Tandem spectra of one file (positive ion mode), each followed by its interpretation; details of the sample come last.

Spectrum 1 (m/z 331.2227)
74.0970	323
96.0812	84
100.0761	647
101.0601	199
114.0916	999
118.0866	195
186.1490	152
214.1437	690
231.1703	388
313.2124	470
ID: Likely formula C16H30N2O5 ([M+H]+, ion C16H31N2O5+). Elutes at 2.9 min.
Annotated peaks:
  74.0970 C4H12N+
  96.0812 C6H10N+
  100.0761 C5H10NO+
  101.0601 C5H9O2+
  114.0916 C6H12NO+
  118.0866 C5H12NO2+
  186.1490 C10H20NO2+ loss of C6H11NO3
  214.1437 C11H20NO3+ loss of C5H11NO2
  231.1703 C11H23N2O3+ loss of C5H8O2
  313.2124 C16H29N2O4+ loss of H2O

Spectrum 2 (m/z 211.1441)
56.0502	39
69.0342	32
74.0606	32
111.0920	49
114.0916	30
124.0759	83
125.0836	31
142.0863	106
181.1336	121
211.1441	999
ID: Tentative composition C11H19N2O2+. Elutes at 2.8 min.
Annotated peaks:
  56.0502 C3H6N+ loss of C8H13NO2
  69.0342 C4H5O+ loss of C7H14N2O
  74.0606 C3H8NO+ loss of C8H11NO
  111.0920 C6H11N2+ loss of C5H8O2
  114.0916 C6H12NO+ loss of C5H7NO
  124.0759 C7H10NO+ loss of C4H9NO
  142.0863 C7H12NO2+ loss of C4H7N
  181.1336 C10H17N2O+ loss of CH2O
  211.1441 precursor

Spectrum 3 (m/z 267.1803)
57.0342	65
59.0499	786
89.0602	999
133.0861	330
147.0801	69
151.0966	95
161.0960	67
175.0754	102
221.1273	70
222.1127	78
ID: Likely formula C12H26O6 ([M+H]+, ion C12H27O6+). Elutes at 2.8 min.
Annotated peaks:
  57.0342 C3H5O+
  59.0499 C3H7O+
  89.0602 C4H9O2+ loss of C8H18O4
  133.0861 C6H13O3+ loss of C6H14O3
  151.0966 C6H15O4+ loss of C6H12O2

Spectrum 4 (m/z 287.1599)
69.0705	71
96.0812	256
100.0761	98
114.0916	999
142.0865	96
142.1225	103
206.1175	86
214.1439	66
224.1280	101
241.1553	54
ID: Composition C13H23N2O5+; not identified further. Elutes at 3.1 min.
Annotated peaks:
  69.0705 C5H9+
  96.0812 C6H10N+ loss of C7H13NO5
  100.0761 C5H10NO+ loss of C8H13NO4
  114.0916 C6H12NO+ loss of C7H11NO4
  142.0865 C7H12NO2+ loss of C6H11NO3
  142.1225 C8H16NO+ loss of C5H7NO4
  206.1175 C12H16NO2+ loss of CH7NO3
  214.1439 C11H20NO3+ loss of C2H3NO2
  224.1280 C12H18NO3+ loss of CH5NO2
  241.1553 C12H21N2O3+ loss of CH2O2

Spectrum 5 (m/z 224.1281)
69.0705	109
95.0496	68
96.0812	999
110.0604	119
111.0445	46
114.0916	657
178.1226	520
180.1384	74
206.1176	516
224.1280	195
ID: Composition C12H18NO3+; not identified further. Elutes at 3.0 min.
Annotated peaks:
  69.0705 C5H9+ loss of C7H9NO3
  95.0496 C6H7O+ loss of C6H11NO2
  96.0812 C6H10N+ loss of C6H8O3
  110.0604 C6H8NO+ loss of C6H10O2
  111.0445 C6H7O2+ loss of C6H11NO
  114.0916 C6H12NO+ loss of C6H6O2
  178.1226 C11H16NO+ loss of CH2O2
  180.1384 C11H18NO+ loss of CO2
  206.1176 C12H16NO2+ loss of H2O
  224.1280 precursor

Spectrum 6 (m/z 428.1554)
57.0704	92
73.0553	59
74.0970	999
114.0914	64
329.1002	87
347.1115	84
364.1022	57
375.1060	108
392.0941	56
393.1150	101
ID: Composition C19H26NO10+; not identified further. Another ion of the same compound would help confirm this. Elutes at 3.0 min.
Annotated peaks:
  57.0704 C4H9+

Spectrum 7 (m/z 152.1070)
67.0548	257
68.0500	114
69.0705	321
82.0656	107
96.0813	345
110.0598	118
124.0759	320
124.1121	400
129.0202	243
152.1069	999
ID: Composition C9H14NO+; not identified further. Elutes at 3.0 min.
Annotated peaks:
  67.0548 C5H7+ loss of C4H7NO
  68.0500 C4H6N+ loss of C5H8O
  69.0705 C5H9+ loss of C4H5NO
  82.0656 C5H8N+ loss of C4H6O
  96.0813 C6H10N+ loss of C3H4O
  110.0598 C6H8NO+ loss of C3H6
  124.0759 C7H10NO+ loss of C2H4
  124.1121 C8H14N+ loss of CO
  152.1069 precursor

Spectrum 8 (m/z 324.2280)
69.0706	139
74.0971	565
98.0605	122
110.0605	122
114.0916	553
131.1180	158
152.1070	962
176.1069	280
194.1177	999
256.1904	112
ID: Likely formula C17H29N3O3 ([M+H]+, ion C17H30N3O3+). Elutes at 3.1 min.
Annotated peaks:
  69.0706 C5H9+
  74.0971 C4H12N+
  98.0605 C5H8NO+
  110.0605 C6H8NO+
  114.0916 C6H12NO+
  131.1180 C6H15N2O+ loss of C11H15NO2
  152.1070 C9H14NO+ loss of C8H16N2O2
  176.1069 C11H14NO+ loss of C6H16N2O2
  194.1177 C11H16NO2+ loss of C6H14N2O

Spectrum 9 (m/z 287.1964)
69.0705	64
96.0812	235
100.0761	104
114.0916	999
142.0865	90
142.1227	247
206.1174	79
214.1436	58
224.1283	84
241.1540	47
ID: Likely formula C14H26N2O4 ([M+H]+, ion C14H27N2O4+). Elutes at 3.1 min.
Annotated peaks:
  69.0705 C5H9+
  96.0812 C6H10N+ loss of C8H17NO4
  100.0761 C5H10NO+ loss of C9H17NO3
  114.0916 C6H12NO+ loss of C8H15NO3
  142.0865 C7H12NO2+ loss of C7H15NO2
  142.1227 C8H16NO+ loss of C6H11NO3
  206.1174 C12H16NO2+ loss of C2H11NO2
  214.1436 C11H20NO3+ loss of C3H7NO
  224.1283 C12H18NO3+ loss of C2H9NO

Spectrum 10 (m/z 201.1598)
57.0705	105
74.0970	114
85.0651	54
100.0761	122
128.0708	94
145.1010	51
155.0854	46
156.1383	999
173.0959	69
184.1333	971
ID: Likely formula C10H20N2O2 ([M+H]+, ion C10H21N2O2+). Class: Fatty Acyls. Elutes at 2.9 min.
Annotated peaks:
  57.0705 C4H9+ loss of C6H12N2O2
  74.0970 C4H12N+ loss of C6H9NO2
  85.0651 C5H9O+ loss of C5H12N2O
  100.0761 C5H10NO+ loss of C5H11NO
  128.0708 C6H10NO2+ loss of C4H11N
  156.1383 C9H18NO+ loss of CH3NO
  184.1333 C10H18NO2+ loss of NH3
Possible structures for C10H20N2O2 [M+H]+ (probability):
  N'-butylhexanediamide, CCCCNC(=O)CCCCC(N)=O 27%
  something else 73%

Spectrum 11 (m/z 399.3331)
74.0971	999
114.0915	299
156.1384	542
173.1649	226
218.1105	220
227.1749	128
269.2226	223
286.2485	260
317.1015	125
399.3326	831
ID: Likely formula C21H42N4O3 ([M+H]+, ion C21H43N4O3+). Elutes at 2.8 min.
Annotated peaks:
  74.0971 C4H12N+
  114.0915 C6H12NO+
  156.1384 C9H18NO+
  173.1649 C9H21N2O+
  269.2226 C15H29N2O2+ loss of C6H14N2O
  399.3326 precursor

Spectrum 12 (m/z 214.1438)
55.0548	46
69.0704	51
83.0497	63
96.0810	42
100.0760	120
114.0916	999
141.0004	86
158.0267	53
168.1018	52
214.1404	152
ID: Level 3: related to the [M+H]+ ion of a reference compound, CCCCC(=O)NCCCCCC(=O)O, with -H2 (-2.0157 Da). That gives C11H19NO3 ([M+H]+). Treat the relationship as a lead only. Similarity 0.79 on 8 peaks. Elutes at 2.9 min.
Annotated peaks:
  55.0548 C4H7+ loss of C7H13NO3
  69.0704 C5H9+ loss of C6H11NO3
  83.0497 C5H7O+ loss of C6H13NO2
  96.0810 C6H10N+ loss of C5H10O3
  114.0916 C6H12NO+ loss of C5H8O2

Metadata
Source given for the study: environmental samples
Acquired on: Q Exactive
Study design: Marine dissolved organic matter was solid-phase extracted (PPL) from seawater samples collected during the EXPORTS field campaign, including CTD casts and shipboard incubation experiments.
Sample: material: seawater dissolved organic matter (PPL extract); setting: CTD cast seawater; method: LC-MS/MS positive mode, Q Exactive
Study: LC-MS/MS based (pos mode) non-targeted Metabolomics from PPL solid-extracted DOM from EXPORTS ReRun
Tags: dom, EXPORTS, Marine Metabolomics
